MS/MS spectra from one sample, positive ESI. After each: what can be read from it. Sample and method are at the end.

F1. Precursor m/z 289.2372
**big peaks (20-100%)** 85.102 [C6H13+], 171.138 [C10H19O2+], 271.206
**mid-size peaks (5-20%)** 89.060, 95.086 [C7H11+], 107.071 [C4H11O3+], 131.086 [C10H11+], 133.101 [C10H13+], 159.117, 173.132 [C13H17+], 243.210, 254.199
**small peaks (0-5%)** 81.071 [C6H9+], 107.967, 109.102 [C8H13+], 112.120, 137.096, 145.102 [C11H13+], 161.133, 184.889, 201.164 [C15H21+], 271.238
Annotation: C16H33O4+; most likely C16H32O4 as [M+H]+. No structure assigned. Likely class: Fatty Acyls. Elutes at 10.8 min.

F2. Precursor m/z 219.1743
**big peaks (20-100%)** 125.096 [C8H13O+], 219.174 [C15H23O+ precursor]
**mid-size peaks (5-20%)** 107.086 [C8H11+], 161.133 [C12H17+], 203.143 [C14H19O+]
**small peaks (0-5%)** 79.055, 81.070, 82.946, 83.050 [C5H7O+], 91.055, 93.070, 95.086, 105.070 [C8H9+], 111.081, 119.086 [C9H11+], 121.101, 133.101 [C10H13+], 145.101, 159.117 [C12H15+], 161.096, 163.112, 201.164 [C15H21+]
Annotation: C15H23O+; most likely C15H22O as [M+H]+. No structure assigned. Elutes at 10.9 min.
Structure candidates for C15H22O [M+H]+, most likely first: Curlone, C=C1C=CC(C(C)CC(=O)C=C(C)C)CC1 (0.14); something else (0.86)

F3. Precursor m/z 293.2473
**big peaks (20-100%)** 83.086 [C6H11+], 95.086 [C7H11+], 109.102 [C8H13+], 201.164, 257.226 [C19H29+], 275.237 [C19H31O+]
**mid-size peaks (5-20%)** 81.071 [C6H9+], 107.086 [C8H11+], 119.086 [C9H11+], 121.102 [C9H13+], 123.117 [C9H15+], 133.101 [C10H13+], 135.117 [C10H15+], 147.117 [C11H15+], 149.133 [C11H17+], 161.133 [C12H17+], 163.148 [C12H19+], 173.133, 175.148 [C13H19+], 187.148, 217.195 [C16H25+], 235.169 [C15H23O2+]
Annotation: C19H33O2+; most likely C19H32O2 as [M+H]+. No structure assigned. Elutes at 10.9 min.

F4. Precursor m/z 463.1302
**big peaks (20-100%)** 91.058 [C4H11S+], 223.064, 225.043, 299.062 [C16H13NO3S+•]
**mid-size peaks (5-20%)** 101.072 [C4H9N2O+], 167.056, 227.023, 268.978, 281.053, 283.030, 285.010, 299.094, 344.981, 355.071 [C19H13F2N2OS+], 358.990, 359.030 [C17H9F2N2O3S+]
**small peaks (0-5%)** 105.073 [C5H13S+], 114.074, 149.045, 227.001, 303.020 [C15H6F3N2S+], 334.402
Annotation: The ion is C23H22F3N2O3S+. Elutes at 10.9 min.

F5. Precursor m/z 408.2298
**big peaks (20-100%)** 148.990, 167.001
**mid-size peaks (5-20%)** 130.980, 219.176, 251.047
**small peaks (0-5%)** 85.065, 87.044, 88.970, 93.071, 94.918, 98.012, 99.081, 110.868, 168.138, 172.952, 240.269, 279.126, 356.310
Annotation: No confident match or formula. Elutes at 11.0 min.

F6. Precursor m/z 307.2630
**big peaks (20-100%)** 81.071 [C6H9+], 85.102 [C6H13+], 89.060, 95.086 [C7H11+], 107.071, 107.086 [C8H11+], 109.102 [C8H13+], 121.101 [C9H13+], 123.117 [C9H15+], 133.101 [C10H13+], 135.117 [C10H15+], 137.132 [C10H17+], 147.117 [C11H15+], 149.133 [C11H17+], 161.132 [C12H17+], 163.058, 177.073, 203.180 [C15H23+], 217.196 [C16H25+], 271.242 [C20H31+], 289.252 [C20H33O+], 307.264 [C20H35O2+ precursor]
Annotation: C20H35O2+; most likely C20H34O2 as [M+H]+. No structure assigned. Elutes at 11.0 min.

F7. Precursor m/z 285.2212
**big peaks (20-100%)** 91.055 [C7H7+], 97.065 [C6H9O+], 133.101 [C10H13+], 145.101 [C11H13+], 147.117 [C11H15+], 243.174 [C17H23O+], 285.219 [C20H29O+ precursor]
**mid-size peaks (5-20%)** 81.070 [C6H9+], 95.086 [C7H11+], 105.070 [C8H9+], 107.086 [C8H11+], 117.070 [C9H9+], 121.102 [C9H13+], 131.086 [C10H11+], 187.148 [C14H19+], 225.164 [C17H21+], 267.212
**small peaks (0-5%)** 109.065 [C7H9O+], 125.096 [C8H13O+], 143.086 [C11H11+], 165.127 [C11H17O+], 169.101 [C13H13+]
Annotation: The ion is C20H29O+. Likely class: Prenol lipids. Elutes at 11.0 min.

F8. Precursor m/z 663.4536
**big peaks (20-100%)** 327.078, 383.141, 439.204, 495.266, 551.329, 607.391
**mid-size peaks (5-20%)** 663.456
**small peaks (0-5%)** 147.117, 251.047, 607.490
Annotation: No annotation. Elutes at 11.1 min.

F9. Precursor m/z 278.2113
**big peaks (20-100%)** 151.063 [C8H9NO2+•], 166.086 [C9H12NO2+ (*OC(=O)c1ccc(N(C)C)cc1)], 278.212 [C17H28NO2+ precursor]
**small peaks (0-5%)** 134.061, 222.092, 263.164
Annotation: 2-Ethylhexyl 4-(dimethylamino)benzoate, CCCCC(CC)COC(=O)c1ccc(N(C)C)cc1; C17H27NO2, [M+H]+. No standard was run. Likely class: Benzene and substituted derivatives. Elutes at 11.1 min.
Structure candidates for C17H27NO2 [M+H]+, most likely first: 2-Ethylhexyl 4-(dimethylamino)benzoate, CCCCC(CC)COC(=O)c1ccc(N(C)C)cc1 (0.93); something else (0.07)

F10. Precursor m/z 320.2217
**big peaks (20-100%)** 81.071 [C6H9+], 89.024 [C3H5O3+], 93.071 [C7H9+], 95.086 [C7H11+], 107.086 [C8H11+], 138.091 [C8H12NO+], 145.086 [C7H13O3+]
**mid-size peaks (5-20%)** 79.055 [C6H7+], 84.081 [C5H10N+], 105.070 [C8H9+], 108.081 [C7H10N+], 109.102 [C8H13+], 119.086 [C9H11+], 121.101 [C9H13+], 126.092 [C7H12NO+], 133.102 [C10H13+], 134.098, 147.117 [C11H15+], 149.133 [C11H17+], 152.143 [C10H18N+], 190.076, 203.820
Annotation: The ion is C19H30NO3+. Elutes at 11.2 min.

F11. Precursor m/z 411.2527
**big peaks (20-100%)** 91.055 [C7H7+], 105.070 [C8H9+], 117.070 [C9H9+], 131.086 [C10H11+], 135.081 [C9H11O+], 173.132 [C13H17+], 263.179 [C20H23+]
**mid-size peaks (5-20%)** 119.086 [C9H11+], 129.070 [C10H9+], 133.101 [C10H13+], 143.086 [C11H11+], 159.117 [C12H15+], 171.117 [C13H15+], 181.101 [C14H13+], 185.133 [C14H17+], 193.101 [C15H13+], 207.081 [C15H11O+], 221.132 [C17H17+], 231.117, 273.164
**small peaks (0-5%)** 106.853, 337.215
Annotation: C26H35O4+; most likely C26H34O4 as [M+H]+. No structure assigned. Elutes at 11.2 min.

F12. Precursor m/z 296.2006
**big peaks (20-100%)** 226.123 [C15H16NO+], 296.201 [C20H26NO+ precursor]
**mid-size peaks (5-20%)** 93.058 [C6H7N+•], 184.076 [C12H10NO+], 200.107 [C13H14NO+], 225.115 [C15H15NO+•], 240.138 [C16H18NO+]
**small peaks (0-5%)** 97.102 [C7H13+], 119.086 [C9H11+], 130.065 [C9H8N+], 132.081 [C9H10N+], 147.080 [C10H11O+], 161.096 [C11H13O+], 182.097 [C13H12N+], 196.112 [C14H14N+], 197.120, 210.092 [C14H12NO+], 212.107 [C14H14NO+], 224.107 [C15H14NO+], 256.092, 263.167, 268.206 [C19H26N+]
Annotation: Precursor ion composition C20H26NO+; no structure assigned. Elutes at 11.2 min.

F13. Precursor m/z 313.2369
**big peaks (20-100%)** 99.045 [C5H7O2+], 127.039 [C6H7O3+]
**mid-size peaks (5-20%)** 145.050 [C6H9O4+], 183.102 [C10H15O3+]
**small peaks (0-5%)** 81.034, 83.086, 95.086, 97.102, 109.102, 201.113, 272.286
Annotation: C18H33O4+; most likely C18H32O4 as [M+H]+. No structure assigned. Likely class: Fatty Acyls. Elutes at 11.2 min.

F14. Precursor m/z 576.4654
**big peaks (20-100%)** 105.001 [C3H5O2S+]
**mid-size peaks (5-20%)** 83.086 [C6H11+], 85.102 [C6H13+], 97.102 [C7H13+], 111.117 [C8H15+], 123.011 [C3H7O3S+], 241.215, 273.189 [C15H29O2S+], 291.199, 345.209, 531.407
**small peaks (0-5%)** 77.006 [C2H5OS+], 99.117, 146.027, 169.194, 177.023, 227.201 [C14H27O2+], 267.831, 447.347, 460.855, 476.425
Annotation: C32H66NO5S+; most likely C32H62O5S as [M+NH4]+. No structure assigned. Likely class: Carboxylic acids and derivatives. Elutes at 11.2 min.

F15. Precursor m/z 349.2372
**big peaks (20-100%)** 85.102 [C6H13+], 149.023 [C8H5O3+]
**small peaks (0-5%)** 99.117, 121.029, 163.058, 167.034, 262.160, 277.182
Annotation: C21H33O4+; most likely C21H32O4 as [M+H]+. No structure assigned. Likely class: Benzene and substituted derivatives. Elutes at 11.3 min.
Structure candidates for C21H32O4 [M+H]+, most likely first: 2-tridecoxycarbonylbenzoic acid, CCCCCCCCCCCCCOC(=O)c1ccccc1C(=O)O (0.12); 2-O-decan-2-yl 1-O-propyl benzene-1,2-dicarboxylate, CCCCCCCCC(C)OC(=O)c1ccccc1C(=O)OCCC (0.03); something else (0.85)

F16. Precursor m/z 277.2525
**big peaks (20-100%)** 85.102 [C6H13+], 123.081 [C8H11O+], 137.096 [C9H13O+], 277.253 [C19H33O+ precursor]
**mid-size peaks (5-20%)** 95.050 [C6H7O+], 165.128 [C11H17O+], 221.190 [C15H25O+], 244.125, 262.160
**small peaks (0-5%)** 92.991, 95.086, 123.117 [C9H15+]
Annotation: The ion is C19H33O+. Elutes at 11.4 min.

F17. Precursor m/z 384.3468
**big peaks (20-100%)** 83.086 [C6H11+], 97.102 [C7H13+], 321.315 [C22H41O+], 338.342 [C22H44NO+]
**mid-size peaks (5-20%)** 81.071 [C6H9+], 85.102 [C6H13+], 93.070 [C7H9+], 95.086 [C7H11+], 97.066 [C6H9O+], 107.086 [C8H11+], 109.102 [C8H13+], 111.081 [C7H11O+], 111.117 [C8H15+], 114.092 [C6H12NO+], 121.101 [C9H13+], 123.117 [C9H15+], 128.107 [C7H14NO+], 135.117 [C10H15+], 142.123 [C8H16NO+], 149.133 [C11H17+], 163.149 [C12H19+], 303.306 [C22H39+]
Annotation: C23H46NO3+; most likely C23H45NO3 as [M+H]+. No structure assigned. Elutes at 11.5 min.
Structure candidates for C23H45NO3 [M+H]+, most likely first: 23-amino-23-oxotricosanoic acid, NC(=O)CCCCCCCCCCCCCCCCCCCCCC(=O)O (0.14); something else (0.86)

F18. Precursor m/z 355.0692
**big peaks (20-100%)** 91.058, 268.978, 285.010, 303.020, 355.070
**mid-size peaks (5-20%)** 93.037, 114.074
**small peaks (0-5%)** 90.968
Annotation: Unknown. Elutes at 11.5 min.

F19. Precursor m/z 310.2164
**big peaks (20-100%)** 310.217 [C21H28NO+ precursor]
**mid-size peaks (5-20%)** 254.154 [C17H20NO+]
**small peaks (0-5%)** 106.066 [C7H8N+], 121.101 [C9H13+], 147.081 [C10H11O+], 175.148 [C13H19+], 197.120 [C14H15N+•], 198.127 [C14H16N+], 199.100, 224.108 [C15H14NO+], 227.131, 238.124 [C16H16NO+], 242.154 [C16H20NO+], 252.138 [C17H18NO+], 252.176 [C18H22N+], 253.146 [C17H19NO+•], 255.162, 282.222 [C20H28N+], 295.193
Annotation: C21H28NO+; most likely C21H27NO as [M+H]+. No structure assigned. Elutes at 11.6 min.

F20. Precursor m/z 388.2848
**big peaks (20-100%)** 388.285 [C24H38NO3+ precursor]
**mid-size peaks (5-20%)** 81.071 [C6H9+], 93.071 [C7H9+], 95.086 [C7H11+], 107.086 [C8H11+], 109.102 [C8H13+], 138.092 [C8H12NO+], 370.274 [C24H36NO2+]
**small peaks (0-5%)** 79.055 [C6H7+], 91.055 [C7H7+], 94.066 [C6H8N+], 105.070 [C8H9+], 108.082 [C7H10N+], 111.081 [C7H11O+], 112.076 [C6H10NO+], 121.102 [C9H13+], 123.118 [C9H15+], 133.101 [C10H13+], 135.117 [C10H15+], 149.133 [C11H17+], 166.123 [C10H16NO+], 194.118 [C11H16NO2+]
Annotation: The ion is C24H38NO3+. Elutes at 11.7 min.

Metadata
Source given for the study: environmental samples
Instrument: Q Exactive
Study design: Marine dissolved organic matter from surface seawater at a pier was analysed by two-dimensional LC-MS/MS. Fractions from the first-dimension separation and pooled samples were measured, with blanks for background.
Setting: surface seawater, pier
Method: acidic mobile phase
Material: seawater dissolved organic matter
Title: 2D-DOM I
